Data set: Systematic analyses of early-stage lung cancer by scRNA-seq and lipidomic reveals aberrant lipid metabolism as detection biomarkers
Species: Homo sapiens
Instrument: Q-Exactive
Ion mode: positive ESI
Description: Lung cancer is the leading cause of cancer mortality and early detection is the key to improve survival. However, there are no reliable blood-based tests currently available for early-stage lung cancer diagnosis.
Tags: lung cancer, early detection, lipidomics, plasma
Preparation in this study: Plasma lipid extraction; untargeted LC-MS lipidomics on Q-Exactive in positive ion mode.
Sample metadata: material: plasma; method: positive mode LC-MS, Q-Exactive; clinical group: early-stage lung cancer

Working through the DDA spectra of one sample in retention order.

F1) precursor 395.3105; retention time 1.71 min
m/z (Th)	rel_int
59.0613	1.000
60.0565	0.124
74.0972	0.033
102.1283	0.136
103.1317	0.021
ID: Ion formula C19H43N2O6+; adduct and structure open. Another ion of the same compound would help confirm this.

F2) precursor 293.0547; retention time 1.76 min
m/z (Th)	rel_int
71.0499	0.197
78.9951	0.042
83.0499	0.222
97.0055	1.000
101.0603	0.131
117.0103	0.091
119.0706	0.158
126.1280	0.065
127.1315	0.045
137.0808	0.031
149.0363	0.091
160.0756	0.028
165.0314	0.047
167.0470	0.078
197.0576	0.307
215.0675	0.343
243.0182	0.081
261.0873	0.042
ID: Peaks explained: 197.0576 C6H14O5P+, 97.0055 CH6O3P+, 83.0499 C5H7O+, 71.0499 C4H7O+. C7H19O8P2+; most likely C7H18O8P2 as [M+H]+. No structure assigned. Class: Organic phosphonic acids and derivatives.
Candidates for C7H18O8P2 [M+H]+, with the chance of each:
  CP(=O)(O)OCC(CO)(CO)COP(C)(=O)O 0.46
  none of these 0.54

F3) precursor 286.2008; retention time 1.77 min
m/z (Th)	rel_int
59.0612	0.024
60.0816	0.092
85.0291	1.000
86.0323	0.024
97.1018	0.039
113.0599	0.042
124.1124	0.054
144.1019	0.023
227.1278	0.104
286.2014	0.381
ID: Fragments: 227.1278 C12H19O4+, 124.1124 C8H14N+, 85.0291 C4H5O2+, 60.0816 C3H10N+. Ion formula C15H28NO4+; adduct and structure open. Class: Fatty Acyls.

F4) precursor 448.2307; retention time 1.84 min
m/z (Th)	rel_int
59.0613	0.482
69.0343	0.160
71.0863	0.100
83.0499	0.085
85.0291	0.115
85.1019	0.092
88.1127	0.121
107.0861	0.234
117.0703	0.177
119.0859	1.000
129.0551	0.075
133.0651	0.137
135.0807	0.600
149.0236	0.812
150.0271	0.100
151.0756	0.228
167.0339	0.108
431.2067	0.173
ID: Fragment formulas: 149.0236 C8H5O3+, 119.0859 C9H11+. C24H34NO7+; most likely C24H30O7 as [M+NH4]+. No structure assigned.

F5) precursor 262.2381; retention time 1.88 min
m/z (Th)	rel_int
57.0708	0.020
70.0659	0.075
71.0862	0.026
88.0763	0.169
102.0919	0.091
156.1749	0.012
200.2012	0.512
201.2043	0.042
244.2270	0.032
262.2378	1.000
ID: Peaks explained: 200.2012 C12H26NO+, 88.0763 C4H10NO+. Ion formula C14H32NO3+; adduct and structure open. Class: Organonitrogen compounds.

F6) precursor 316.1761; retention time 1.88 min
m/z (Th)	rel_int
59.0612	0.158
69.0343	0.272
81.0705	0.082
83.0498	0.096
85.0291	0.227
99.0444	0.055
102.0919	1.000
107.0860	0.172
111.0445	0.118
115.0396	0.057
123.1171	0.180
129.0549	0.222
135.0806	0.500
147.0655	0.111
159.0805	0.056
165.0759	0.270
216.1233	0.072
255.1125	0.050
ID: Assigned ions: 165.0759 C6H13O5+, 135.0806 C9H11O+, 85.0291 C4H5O2+, 69.0343 C4H5O+. Ion formula C15H26NO6+; adduct and structure open.

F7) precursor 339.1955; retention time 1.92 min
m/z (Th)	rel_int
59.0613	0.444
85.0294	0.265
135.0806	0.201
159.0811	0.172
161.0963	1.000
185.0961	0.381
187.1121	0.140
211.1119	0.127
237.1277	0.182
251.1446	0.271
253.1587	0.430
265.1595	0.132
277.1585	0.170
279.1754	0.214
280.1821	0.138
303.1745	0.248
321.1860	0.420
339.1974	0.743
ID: Ion formula C22H27O3+; adduct and structure open. Class: Steroids and steroid derivatives.
Candidates, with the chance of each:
  methylprednisolone, CC1CC2C(C(O)CC3(C)C2CCC3(O)C(=O)CO)C2(C)C=CC(=O)C=C12 as [M+H-2H2O]+ 0.28
  CC1=CC(=O)C=C2CCC3C(C(O)CC4(C)C3CCC4(O)C(=O)CO)C12C as [M+H-2H2O]+ 0.14
  CC1CC2C(=CCC3(C)C2CCC3(O)C(=O)CO)C2(C)C=CC(=O)C=C12 as [M+H-H2O]+ 0.07
  CC1CC2C(C(O)CC3(C)C2CCC32OCC2=O)C2(C)C=CC(=O)C=C12 as [M+H-H2O]+ 0.04
  CC1=CC2(C)C(=CC1=O)CCC1C2=CCC2(C)C1CCC2(O)C(=O)CO as [M+H-H2O]+ 0.04
  none of these 0.43

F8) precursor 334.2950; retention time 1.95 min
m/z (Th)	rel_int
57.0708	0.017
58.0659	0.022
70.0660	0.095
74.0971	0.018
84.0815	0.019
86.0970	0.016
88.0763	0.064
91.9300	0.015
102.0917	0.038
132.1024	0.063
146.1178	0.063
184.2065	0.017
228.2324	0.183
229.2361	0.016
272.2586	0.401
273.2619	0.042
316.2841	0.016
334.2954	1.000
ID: Ion formula C18H40NO4+; adduct and structure open. Class: Organonitrogen compounds.

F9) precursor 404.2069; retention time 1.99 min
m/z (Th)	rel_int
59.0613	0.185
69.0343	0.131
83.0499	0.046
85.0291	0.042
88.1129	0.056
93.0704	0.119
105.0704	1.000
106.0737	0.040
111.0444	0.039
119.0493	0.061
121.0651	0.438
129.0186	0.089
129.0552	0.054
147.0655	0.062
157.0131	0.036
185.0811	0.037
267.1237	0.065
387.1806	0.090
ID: Fragment formulas: 121.0651 C8H9O+, 105.0704 C8H9+. Ion formula C22H30NO6+; adduct and structure open.

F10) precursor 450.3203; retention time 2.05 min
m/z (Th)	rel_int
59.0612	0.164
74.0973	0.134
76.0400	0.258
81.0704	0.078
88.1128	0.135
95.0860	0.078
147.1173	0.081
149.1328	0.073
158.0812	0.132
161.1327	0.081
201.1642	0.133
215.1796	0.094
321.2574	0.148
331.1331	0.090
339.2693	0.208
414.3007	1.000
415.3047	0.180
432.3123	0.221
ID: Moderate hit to Glycoursodeoxycholic acid, CC(CCC(=O)NCC(=O)O)C1CCC2C3C(O)CC4CC(O)CCC4(C)C3CCC12C; C26H43NO5 as [M+H]+. The formula is firmer than the structure. The isomer glycodeoxycholic acid (CC(CCC(=O)NCC(=O)O)C1CCC2C3CCC4CC(O)CCC4(C)C3CC(O)C12C) fits about as well. Compound class: Lipids and lipid-like molecules > Steroids and steroid derivatives.

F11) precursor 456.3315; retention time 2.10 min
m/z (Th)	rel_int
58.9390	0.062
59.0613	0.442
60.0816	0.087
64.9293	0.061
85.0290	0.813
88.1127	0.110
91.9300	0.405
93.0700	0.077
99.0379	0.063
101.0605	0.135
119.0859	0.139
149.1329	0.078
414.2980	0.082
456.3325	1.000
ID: Peaks explained: 119.0859 C9H11+, 101.0605 C5H9O2+, 88.1127 C5H14N+, 85.0290 C4H5O2+. CAR 18:2;O2, C25H45NO6, [M+H]+; acylcarnitine by its class-specific fragments.

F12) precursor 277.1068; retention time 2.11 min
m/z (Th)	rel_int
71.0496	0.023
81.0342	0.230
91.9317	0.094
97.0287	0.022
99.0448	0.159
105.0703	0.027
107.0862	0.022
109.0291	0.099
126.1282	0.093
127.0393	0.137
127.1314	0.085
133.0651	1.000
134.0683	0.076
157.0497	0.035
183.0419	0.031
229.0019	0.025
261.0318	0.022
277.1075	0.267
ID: Fragment formulas: 133.0651 C9H9O+, 127.0393 C6H7O3+, 109.0291 C6H5O2+, 99.0448 C5H7O2+, 81.0342 C5H5O+. Ion formula C15H17O5+; adduct and structure open.

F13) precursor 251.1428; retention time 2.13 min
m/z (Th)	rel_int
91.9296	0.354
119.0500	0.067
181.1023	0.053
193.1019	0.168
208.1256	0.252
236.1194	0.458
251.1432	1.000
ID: Ion formula C18H19O+; adduct and structure open.

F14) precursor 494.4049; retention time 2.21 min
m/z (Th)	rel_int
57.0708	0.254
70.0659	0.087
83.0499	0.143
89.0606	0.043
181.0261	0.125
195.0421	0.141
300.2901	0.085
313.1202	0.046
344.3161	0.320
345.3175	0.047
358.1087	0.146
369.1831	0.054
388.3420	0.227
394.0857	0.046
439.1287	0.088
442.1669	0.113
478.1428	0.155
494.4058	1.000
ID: Main product ions: 388.3420 C22H46NO4+, 344.3161 C20H42NO3+, 57.0708 C4H9+. C26H56NO7+; most likely C26H55NO7 as [M+H]+. No structure assigned.
Candidates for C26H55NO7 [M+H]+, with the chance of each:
  CCCCCCCCCCCCN(CCOCCOCCO)CCOCCOCCOCCO (in silico) 0.17
  none of these 0.83

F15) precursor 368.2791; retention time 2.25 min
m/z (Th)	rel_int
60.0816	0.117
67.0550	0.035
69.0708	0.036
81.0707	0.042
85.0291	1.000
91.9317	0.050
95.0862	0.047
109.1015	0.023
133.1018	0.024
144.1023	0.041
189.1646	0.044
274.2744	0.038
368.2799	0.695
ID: Ion formula C21H38NO4+; adduct and structure open. Class: Fatty Acyls.

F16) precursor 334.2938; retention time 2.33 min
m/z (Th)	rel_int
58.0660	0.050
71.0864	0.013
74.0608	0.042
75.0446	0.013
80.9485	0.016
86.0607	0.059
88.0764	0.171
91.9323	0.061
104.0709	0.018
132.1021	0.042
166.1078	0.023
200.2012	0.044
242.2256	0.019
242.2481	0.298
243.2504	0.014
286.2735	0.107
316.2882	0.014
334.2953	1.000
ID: Ion formula C18H40NO4+; adduct and structure open. Class: Organonitrogen compounds.

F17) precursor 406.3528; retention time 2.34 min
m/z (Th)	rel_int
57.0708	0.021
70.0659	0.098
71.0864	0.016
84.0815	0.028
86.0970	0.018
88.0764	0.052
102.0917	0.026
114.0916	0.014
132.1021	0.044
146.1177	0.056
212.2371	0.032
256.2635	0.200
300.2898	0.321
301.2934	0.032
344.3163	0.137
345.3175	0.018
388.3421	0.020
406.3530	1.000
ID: Peaks explained: 344.3163 C20H42NO3+, 300.2898 C18H38NO2+, 256.2635 C16H34NO+. Ion formula C22H48NO5+; adduct and structure open. Class: Organonitrogen compounds.

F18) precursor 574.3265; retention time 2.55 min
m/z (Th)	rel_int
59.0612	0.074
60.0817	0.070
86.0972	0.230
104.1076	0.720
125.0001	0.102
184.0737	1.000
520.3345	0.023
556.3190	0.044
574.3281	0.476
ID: Main product ions: 556.3190 C26H52ClNO7P+, 104.1076 C5H14NO+, 86.0972 C5H12N+, 60.0817 C3H10N+. Ion formula C26H54ClNO8P+; adduct and structure open. Class: Glycerophospholipids.
Candidates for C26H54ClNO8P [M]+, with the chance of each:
  CCCCCCCCC(O)C(Cl)CCCCCCCC(=O)OC(CO)CO[P+]([O-])(O)OCC[N+](C)(C)C 0.14
  none of these 0.86

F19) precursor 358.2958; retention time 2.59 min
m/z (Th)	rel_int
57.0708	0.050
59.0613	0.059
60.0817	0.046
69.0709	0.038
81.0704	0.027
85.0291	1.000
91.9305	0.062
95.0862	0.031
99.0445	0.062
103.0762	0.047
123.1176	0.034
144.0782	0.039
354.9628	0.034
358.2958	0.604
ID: Peaks explained: 103.0762 C5H11O2+, 99.0445 C5H7O2+, 85.0291 C4H5O2+, 57.0708 C4H9+. Ion formula C20H40NO4+; adduct and structure open. Class: Fatty Acyls.

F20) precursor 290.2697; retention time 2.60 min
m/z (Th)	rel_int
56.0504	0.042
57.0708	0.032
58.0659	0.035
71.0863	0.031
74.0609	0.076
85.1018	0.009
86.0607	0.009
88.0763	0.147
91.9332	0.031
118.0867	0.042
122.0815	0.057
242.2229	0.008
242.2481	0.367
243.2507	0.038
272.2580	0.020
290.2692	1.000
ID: C16H36NO3+; most likely C16H35NO3 as [M+H]+. No structure assigned. Class: Organonitrogen compounds.
Candidates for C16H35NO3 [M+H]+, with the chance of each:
  N,N-bis(2-hydroxyethyl)dodecan-1-amine oxide, CCCCCCCCCCCC[N+]([O-])(CCO)CCO 0.49
  none of these 0.51

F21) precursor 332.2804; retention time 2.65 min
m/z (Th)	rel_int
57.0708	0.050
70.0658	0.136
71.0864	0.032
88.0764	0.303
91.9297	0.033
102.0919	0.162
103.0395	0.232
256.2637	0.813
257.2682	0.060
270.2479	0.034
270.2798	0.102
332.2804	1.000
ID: Peaks explained: 256.2637 C16H34NO+, 103.0395 C4H7O3+, 102.0919 C5H12NO+, 88.0764 C4H10NO+. Tentative composition C18H38NO4+.

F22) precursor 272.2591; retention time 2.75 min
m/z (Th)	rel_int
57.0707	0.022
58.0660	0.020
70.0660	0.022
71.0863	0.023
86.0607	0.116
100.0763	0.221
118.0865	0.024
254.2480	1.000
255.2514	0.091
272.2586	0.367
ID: C16H34NO2+; most likely C16H33NO2 as [M+H]+. No structure assigned.
Candidates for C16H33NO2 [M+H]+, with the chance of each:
  CCCCCCCCCCCCN1CCOC(O)C1 (in silico) 0.11
  none of these 0.89

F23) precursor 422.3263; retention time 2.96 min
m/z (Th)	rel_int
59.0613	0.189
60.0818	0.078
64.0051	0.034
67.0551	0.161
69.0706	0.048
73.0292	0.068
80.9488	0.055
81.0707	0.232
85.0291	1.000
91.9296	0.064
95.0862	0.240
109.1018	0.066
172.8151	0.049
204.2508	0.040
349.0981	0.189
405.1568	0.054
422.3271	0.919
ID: Ion formula C25H44NO4+; adduct and structure open. Class: Fatty Acyls.

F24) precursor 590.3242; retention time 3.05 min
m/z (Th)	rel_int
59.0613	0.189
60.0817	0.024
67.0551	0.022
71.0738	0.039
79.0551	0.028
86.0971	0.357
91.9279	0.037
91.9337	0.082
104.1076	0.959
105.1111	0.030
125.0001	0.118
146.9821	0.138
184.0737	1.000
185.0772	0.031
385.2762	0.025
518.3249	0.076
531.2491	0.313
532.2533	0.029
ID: Ion formula C30H50NNaO7P+; adduct and structure open. Class: Glycerophospholipids.

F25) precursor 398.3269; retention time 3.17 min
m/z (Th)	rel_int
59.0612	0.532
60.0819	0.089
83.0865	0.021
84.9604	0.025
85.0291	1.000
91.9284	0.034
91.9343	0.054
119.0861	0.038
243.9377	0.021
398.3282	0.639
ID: Ion formula C23H44NO4+; adduct and structure open. Class: Fatty Acyls.

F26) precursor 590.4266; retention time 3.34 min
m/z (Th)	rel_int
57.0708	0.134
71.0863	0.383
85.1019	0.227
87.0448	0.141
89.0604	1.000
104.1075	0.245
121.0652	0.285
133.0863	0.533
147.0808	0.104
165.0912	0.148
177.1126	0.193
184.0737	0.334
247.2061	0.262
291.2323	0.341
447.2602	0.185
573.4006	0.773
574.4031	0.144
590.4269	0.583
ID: Formula only (level 4): ion C31H60NO9+; adduct uncertain.

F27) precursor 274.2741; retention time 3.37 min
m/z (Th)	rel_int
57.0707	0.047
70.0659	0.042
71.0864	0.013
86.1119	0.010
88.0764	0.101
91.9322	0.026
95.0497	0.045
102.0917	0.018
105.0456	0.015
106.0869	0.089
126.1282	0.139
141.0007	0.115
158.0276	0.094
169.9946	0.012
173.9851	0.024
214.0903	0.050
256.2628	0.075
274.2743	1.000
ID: Ion formula C16H36NO2+; adduct and structure open. Class: Fatty Acyls.

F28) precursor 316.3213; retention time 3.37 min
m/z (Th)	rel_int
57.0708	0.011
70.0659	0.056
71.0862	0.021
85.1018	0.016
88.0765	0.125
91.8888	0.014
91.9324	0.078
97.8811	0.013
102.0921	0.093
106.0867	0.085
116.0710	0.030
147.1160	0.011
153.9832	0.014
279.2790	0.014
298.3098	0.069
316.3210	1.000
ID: Ion formula C19H42NO2+; adduct and structure open.

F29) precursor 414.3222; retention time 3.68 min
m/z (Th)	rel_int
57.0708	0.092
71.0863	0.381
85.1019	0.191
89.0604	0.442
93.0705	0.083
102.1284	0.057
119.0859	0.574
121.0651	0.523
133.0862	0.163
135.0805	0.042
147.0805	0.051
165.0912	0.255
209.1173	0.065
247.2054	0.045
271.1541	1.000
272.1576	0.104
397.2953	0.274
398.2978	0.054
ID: Ion formula C23H44NO5+; adduct and structure open.
